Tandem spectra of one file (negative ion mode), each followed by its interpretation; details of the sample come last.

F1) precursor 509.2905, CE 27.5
109.029: 2 (C6H5O2-)
110.037: 2 (C6H6O2-•)
123.009: 4
123.045: 2 (C7H7O2-)
124.017: 2 (C6H4O3-•)
125.024: 1 (C6H5O3-)
137.024: 15 (C7H5O3-)
138.032: 4 (C7H6O3-•)
151.040: 8 (C8H7O3-)
165.056: 1 (C9H9O3-)
166.027: 2 (C8H6O4-•)
179.035: 5 (C9H7O4-)
193.051: 1 (C10H9O4-)
207.102: 1 (C12H15O3-)
289.144: 1
293.176: 2 (C17H25O4-)
329.212: 1 (C21H29O3-)
343.193: 1 (C21H27O4-)
357.206: 1 (C22H29O4-)
481.296: 8 (C30H41O5- (loss of CO))
491.280: 2 (C31H39O5- (loss of H2O))
509.290: 100 (precursor)
Likely formula C31H42O6 ([M-H]-, ion C31H41O6-). (p = 0.99).

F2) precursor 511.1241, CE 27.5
57.034: 13 (C3H5O-)
59.014: 3
61.988: 31
83.014: 3
105.035: 4 (C7H5O-)
124.017: 8
125.024: 100 (C6H5O3-)
137.024: 10 (C7H5O3-)
139.040: 3
149.025: 4 (C8H5O3-)
161.024: 42 (C9H5O3-)
165.019: 9 (C8H5O4-)
167.035: 3
168.006: 23 (C7H4O5-•)
177.055: 4
183.030: 25 (C8H7O5-)
190.028: 3
208.038: 3
219.066: 3
223.061: 12 (C11H11O5-)
287.055: 4
305.067: 27 (C15H13O7-)
Composition C26H23O11-; not identified further. (p = 0.99).

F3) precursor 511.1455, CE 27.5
57.034: 5 (C3H5O-)
59.014: 25 (C2H3O2-)
71.014: 16 (C3H3O2-)
83.014: 9 (C4H3O2-)
89.024: 12 (C3H5O3-)
101.024: 9 (C4H5O3-)
107.050: 6 (C7H7O-)
109.030: 10 (C6H5O2-)
113.024: 5 (C5H5O3-)
119.035: 5 (C4H7O4-)
123.009: 5
124.017: 10 (C6H4O3-•)
125.024: 41 (C6H5O3-)
137.024: 44 (C7H5O3-)
138.032: 9
151.040: 41 (C8H7O3-)
153.055: 5 (C8H9O3-)
177.019: 22 (C9H5O4-)
179.056: 5 (C6H11O6-)
303.087: 19 (C16H15O6-)
331.082: 100 (C17H15O7-)
511.144: 19 (precursor)
Likely formula C23H28O13 ([M-H]-, ion C23H27O13-). (p = 0.99).

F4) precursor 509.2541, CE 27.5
95.014: 2 (C5H3O2-)
108.021: 3 (C6H4O2-•)
109.030: 3 (C6H5O2-)
111.009: 2 (C5H3O3-)
123.009: 16
124.017: 8 (C6H4O3-•)
137.025: 15 (C7H5O3-)
139.003: 3
151.040: 2 (C8H7O3-)
152.011: 2 (C7H4O4-•)
165.019: 12 (C8H5O4-)
165.056: 2 (C9H9O3-)
177.056: 3 (C10H9O3-)
179.035: 2 (C9H7O4-)
179.071: 2 (C10H11O3-)
191.071: 2 (C11H11O3-)
193.087: 3 (C11H13O3-)
449.234: 4 (C28H33O5- (loss of C2H4O2))
467.244: 5 (C28H35O6- (loss of C2H2O))
477.229: 9 (C29H33O6- (loss of CH4O))
481.262: 6
509.254: 100 (precursor)
Composition C30H37O7-; not identified further. (p = 0.99).

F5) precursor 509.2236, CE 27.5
59.014: 22 (C2H3O2-)
61.988: 15
71.014: 36 (C3H3O2-)
73.029: 14 (C3H5O2-)
83.014: 5 (C4H3O2-)
85.030: 17 (C4H5O2-)
89.025: 6 (C3H5O3-)
96.960: 3
99.009: 7 (C4H3O3-)
101.024: 35 (C4H5O3-)
113.024: 21 (C5H5O3-)
123.082: 6 (C8H11O-)
125.024: 8 (C6H5O3-)
131.035: 16 (C5H7O4-)
143.035: 3
159.030: 5 (C6H7O5-)
161.046: 27 (C6H9O5-)
169.014: 4
185.082: 16 (C9H13O4-)
331.176: 100 (C16H27O7-)
347.133: 7
463.219: 92 (C21H35O11- (loss of CH2O2))
Composition C22H37O13-; not identified further. (p = 1.00).

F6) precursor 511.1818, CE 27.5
57.035: 4 (C3H5O-)
59.014: 2
61.988: 9
78.919: 14
83.014: 2
96.960: 2
123.009: 3
124.017: 27 (C6H4O3-•)
125.024: 35 (C6H5O3-)
137.024: 4
139.003: 2
139.040: 2
149.024: 2
161.025: 14 (C9H5O3-)
165.019: 3
167.035: 2
168.006: 88 (C7H4O5-•)
183.030: 100 (C8H7O5-)
223.061: 4 (C11H11O5-)
305.067: 8 (C15H13O7-)
448.096: 2
511.181: 3 (precursor)
Likely formula C24H32O12 ([M-H]-, ion C24H31O12-). (p = 0.96).

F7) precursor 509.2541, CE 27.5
107.050: 1
108.022: 26 (C6H4O2-•)
109.029: 7 (C6H5O2-)
121.030: 5 (C7H5O2-)
122.037: 4
124.017: 10
134.037: 3
137.024: 2
151.040: 8 (C8H7O3-)
163.040: 8 (C9H7O3-)
164.047: 2
339.191: 1
407.222: 3
421.238: 2
425.235: 3
431.222: 2
439.248: 2
449.233: 31 (C28H33O5- (loss of C2H4O2))
450.236: 2
467.244: 100 (C28H35O6- (loss of C2H2O))
468.247: 5
509.255: 3 (precursor)
Composition C30H37O7-; not identified further. (p = 0.91).

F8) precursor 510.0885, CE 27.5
59.014: 5 (C2H3O2-)
61.988: 100
109.029: 9 (C6H5O2-)
125.024: 13 (C6H5O3-)
151.004: 9
153.019: 10 (C7H5O4-)
168.006: 3
178.999: 7
183.029: 4 (C8H7O5-)
191.035: 3
192.006: 4
193.014: 10 (C9H5O5-)
194.018: 7
217.014: 4
255.029: 11
271.025: 22
285.041: 9 (C15H9O6-)
300.027: 41 (C15H8O7-•)
301.035: 28 (C15H9O7-)
319.044: 4
320.049: 9
447.093: 75
Tentative composition C21H20NO14-. (p = 0.58).

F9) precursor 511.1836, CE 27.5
59.014: 20 (C2H3O2-)
61.988: 32
71.014: 9 (C3H3O2-)
73.029: 5 (C3H5O2-)
78.986: 6 (CH3O2S-)
79.957: 8
80.965: 55 (HO3S-)
85.030: 5 (C4H5O2-)
94.981: 13 (CH3O3S-)
96.960: 5 (HO4S-)
101.024: 6 (C4H5O3-)
122.976: 5 (C2H3O4S-)
123.045: 28 (C7H7O2-)
125.024: 14 (C6H5O3-)
152.986: 6 (C3H5O5S-)
155.107: 8 (C9H15O2-)
161.025: 5 (C9H5O3-)
164.986: 11 (C4H5O5S-)
199.098: 6 (C10H15O4-)
225.007: 16 (C6H9O7S-)
467.193: 7
511.185: 100 (precursor)
Composition C21H35O12S-; not identified further. (p = 0.98).

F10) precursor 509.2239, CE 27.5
57.034: 3 (C3H5O-)
59.014: 24 (C2H3O2-)
61.988: 3
71.014: 29 (C3H3O2-)
73.029: 10 (C3H5O2-)
83.014: 6 (C4H3O2-)
85.029: 14 (C4H5O2-)
89.024: 7 (C3H5O3-)
95.014: 3 (C5H3O2-)
99.009: 3 (C4H3O3-)
101.024: 24 (C4H5O3-)
113.024: 12 (C5H5O3-)
125.025: 16 (C6H5O3-)
161.025: 4 (C9H5O3-)
161.045: 5 (C6H9O5-)
167.035: 3 (C8H7O4-)
169.015: 4 (C7H5O5-)
179.071: 3 (C10H11O3-)
303.181: 3 (C15H27O6-)
463.218: 4 (C21H35O11- (loss of CH2O2))
471.091: 3
509.224: 100 (precursor)
Composition C22H37O13-; not identified further. (p = 1.00).

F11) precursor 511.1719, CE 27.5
61.988: 8
100.004: 53 (C3H2NO3-)
119.050: 76 (C8H7O-)
125.024: 7 (C6H5O3-)
142.066: 45 (C10H8N-)
145.029: 54 (C9H5O2-)
157.077: 13 (C10H9N2-)
177.019: 8 (C9H5O4-)
186.056: 32 (C11H8NO2-)
189.019: 10
217.014: 14
229.062: 65 (C12H9N2O3-)
272.028: 8
300.027: 8
301.032: 18 (C10H9N2O9-)
302.038: 10
305.129: 8 (C19H17N2O2-)
349.119: 90 (C20H17N2O4-)
357.061: 18 (C18H13O8-)
371.077: 17 (C19H15O8-)
448.096: 35
511.174: 100 (precursor)
Likely formula C26H28N2O9 ([M-H]-, ion C26H27N2O9-). (p = 0.96).
Chance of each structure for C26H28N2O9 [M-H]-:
  O=C(C=Cc1ccc(OC2OC(CO)C(O)C(O)C2O)cc1)NC(Cc1c[nH]c2ccccc12)C(=O)O (in silico): 0.12
  not listed: 0.88

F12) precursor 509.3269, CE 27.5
122.037: 3
123.045: 20 (C7H7O2-)
137.025: 2
138.032: 8
151.040: 15 (C8H7O3-)
152.048: 4
164.047: 2
165.055: 16 (C9H9O3-)
221.119: 3
315.197: 5 (C20H27O3-)
477.302: 3 (C31H41O4- (loss of CH4O))
479.281: 6 (C30H39O5- (loss of C2H6))
494.304: 79 (C31H42O5-•)
495.310: 4
509.328: 100 (precursor)
Tentative composition C32H45O5-. (p = 0.81).
Chance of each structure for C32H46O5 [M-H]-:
  COC(=O)C12CCC(C)(C)CC1C1C(=O)C=C3C4(C)CC(=CO)C(=O)C(C)(C)C4CCC3(C)C1(C)CC2: 0.28
  COC(=O)C12CCC(C)(C)CC1C1=CC(=O)C3C4(C)CC(=CO)C(=O)C(C)(C)C4CCC3(C)C1(C)CC2: 0.09
  C=C1CC2(C)C3=CC(=O)C4C5CC(C)(C)CCC5(C(=O)OC)CCC4(C)C3(C)CCC2C(C)(CO)C1=O: 0.07
  COC(=O)C12CCC(C)C(C)C1C1=CC(=O)C3C4(C)CC(=CO)C(=O)C(C)(C)C4CCC3(C)C1(C)CC2: 0.06
  COC(=O)C1(C)CCC2(C)CCC3(C)C(=CC(=O)C4C5(C)CC(=CO)C(=O)C(C)(C)C5CCC43C)C2C1: 0.05
  not listed: 0.45

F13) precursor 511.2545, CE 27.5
55.019: 3
59.014: 10 (C2H3O2-)
71.014: 9 (C3H3O2-)
73.030: 3
85.030: 4 (C4H5O2-)
89.024: 4 (C3H5O3-)
101.025: 6 (C4H5O3-)
113.024: 5 (C5H5O3-)
125.024: 13 (C6H5O3-)
126.028: 3
136.053: 4
149.061: 4
161.025: 5 (C9H5O3-)
161.045: 5 (C6H9O5-)
235.134: 10 (C14H19O3-)
287.202: 52 (C19H27O2-)
305.212: 13 (C19H29O3-)
313.181: 3
331.191: 9 (C20H27O4-)
349.202: 100 (C20H29O5-)
350.206: 3
511.255: 89 (precursor)
Likely formula C26H40O10 ([M-H]-, ion C26H39O10-). (p = 0.94).

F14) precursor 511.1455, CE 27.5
57.035: 6 (C3H5O-)
59.014: 42 (C2H3O2-)
71.014: 25 (C3H3O2-)
83.014: 10 (C4H3O2-)
85.030: 8 (C4H5O2-)
89.024: 24 (C3H5O3-)
96.960: 43
101.024: 16 (C4H5O3-)
109.030: 11 (C6H5O2-)
113.024: 12 (C5H5O3-)
119.035: 10 (C4H7O4-)
124.017: 11 (C6H4O3-•)
125.024: 42 (C6H5O3-)
137.024: 47 (C7H5O3-)
138.032: 11 (C7H6O3-•)
151.040: 36 (C8H7O3-)
153.056: 8 (C8H9O3-)
177.019: 25 (C9H5O4-)
179.056: 8 (C6H11O6-)
303.087: 20 (C16H15O6-)
331.082: 100 (C17H15O7-)
431.155: 8
Likely formula C23H28O13 ([M-H]-, ion C23H27O13-). (p = 0.99).

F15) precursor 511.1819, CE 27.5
59.014: 11 (C2H3O2-)
61.988: 8
88.988: 13 (C2HO4-)
124.017: 23 (C6H4O3-•)
125.025: 20 (C6H5O3-)
138.032: 33 (C7H6O3-•)
152.012: 18 (C7H4O4-•)
166.027: 23 (C8H6O4-•)
168.007: 12 (C7H4O5-•)
180.006: 48
193.014: 9 (C9H5O5-)
194.993: 15
195.030: 12 (C9H7O5-)
222.017: 8 (C10H6O6-•)
225.040: 19 (C10H9O6-)
234.017: 10 (C11H6O6-•)
237.040: 9 (C11H9O6-)
255.051: 10 (C11H11O7-)
312.048: 8 (C13H12O9-•)
327.072: 40 (C14H15O9-)
448.094: 8
511.184: 100 (precursor)
Tentative composition C24H31O12-. (p = 0.84).

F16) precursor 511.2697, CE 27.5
67.019: 2
95.014: 2
97.030: 2
108.022: 13 (C6H4O2-•)
109.030: 9 (C6H5O2-)
121.030: 3
123.045: 3
124.017: 12 (C6H4O3-•)
134.037: 2
137.024: 7 (C7H5O3-)
138.032: 2
151.040: 2
393.207: 6 (C25H29O4-)
409.238: 2
411.218: 3
425.269: 3
427.249: 3
433.238: 3
451.249: 19 (C28H35O5- (loss of C2H4O2))
469.259: 100 (C28H37O6- (loss of C2H2O))
470.261: 5
511.273: 5 (precursor)
Composition C30H39O7-; not identified further. (p = 0.99).

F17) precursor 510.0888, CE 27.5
59.014: 5 (C2H3O2-)
61.988: 100
71.014: 2
89.025: 1
101.024: 1
109.030: 1
125.024: 2
151.004: 3
158.119: 2
178.999: 2
192.007: 3
193.013: 2
207.030: 2
243.030: 2
255.030: 5
271.025: 9
300.027: 16 (C15H8O7-•)
301.035: 14 (C15H9O7-)
312.182: 3
329.234: 2
330.236: 1
447.093: 28
Tentative composition C21H20NO14-. (p = 0.58).

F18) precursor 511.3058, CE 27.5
69.882: 1
109.030: 2 (C6H5O2-)
110.037: 1
123.009: 3
123.045: 2 (C7H7O2-)
124.017: 2 (C6H4O3-•)
125.024: 1 (C6H5O3-)
137.024: 16 (C7H5O3-)
138.032: 4 (C7H6O3-•)
151.040: 10 (C8H7O3-)
165.055: 1 (C9H9O3-)
166.027: 1
179.035: 5 (C9H7O4-)
193.051: 2 (C10H9O4-)
193.087: 1 (C11H13O3-)
207.102: 2 (C12H15O3-)
331.228: 2 (C21H31O3-)
359.222: 3 (C22H31O4-)
439.280: 2
483.311: 7 (C30H43O5- (loss of CO))
493.294: 1
511.306: 100 (precursor)
Likely formula C31H44O6 ([M-H]-, ion C31H43O6-). (p = 0.98).

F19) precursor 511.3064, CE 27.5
81.034: 3 (C5H5O-)
108.022: 8 (C6H4O2-•)
109.030: 5 (C6H5O2-)
121.030: 2
123.045: 5 (C7H7O2-)
124.017: 20 (C6H4O3-•)
136.017: 2
137.024: 12 (C7H5O3-)
137.061: 6 (C8H9O2-)
138.032: 3
150.032: 5 (C8H6O3-•)
151.040: 11 (C8H7O3-)
164.048: 3
164.836: 2
301.181: 2
449.231: 2
453.266: 2 (C28H37O5- (loss of C3H6O))
463.248: 8 (C29H35O5- (loss of C2H8O))
481.260: 48 (C29H37O6- (loss of C2H6))
496.283: 38 (C30H40O6-•)
497.288: 2
511.308: 100 (precursor)
Likely formula C31H44O6 ([M-H]-, ion C31H43O6-). (p = 0.95).

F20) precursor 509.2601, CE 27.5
59.014: 100 (C2H3O2-)
61.988: 5
71.014: 27 (C3H3O2-)
73.029: 27 (C3H5O2-)
85.029: 11 (C4H5O2-)
87.009: 8 (C3H3O3-)
87.045: 4
89.024: 23 (C3H5O3-)
101.024: 44 (C4H5O3-)
103.040: 16 (C4H7O3-)
113.025: 5 (C5H5O3-)
115.040: 8 (C5H7O3-)
119.035: 11 (C4H7O4-)
125.024: 5 (C6H5O3-)
131.035: 10 (C5H7O4-)
143.035: 10 (C6H7O4-)
145.051: 6 (C6H9O4-)
163.061: 70 (C6H11O5-)
205.071: 20 (C8H13O6-)
213.149: 4
265.092: 7 (C10H17O8-)
449.239: 24 (C21H37O10- (loss of C2H4O2))
Composition C23H41O12-; not identified further. (p = 1.00).

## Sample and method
Source given for the study: Ardisia japonica
Acquired on: Q Exactive
Study: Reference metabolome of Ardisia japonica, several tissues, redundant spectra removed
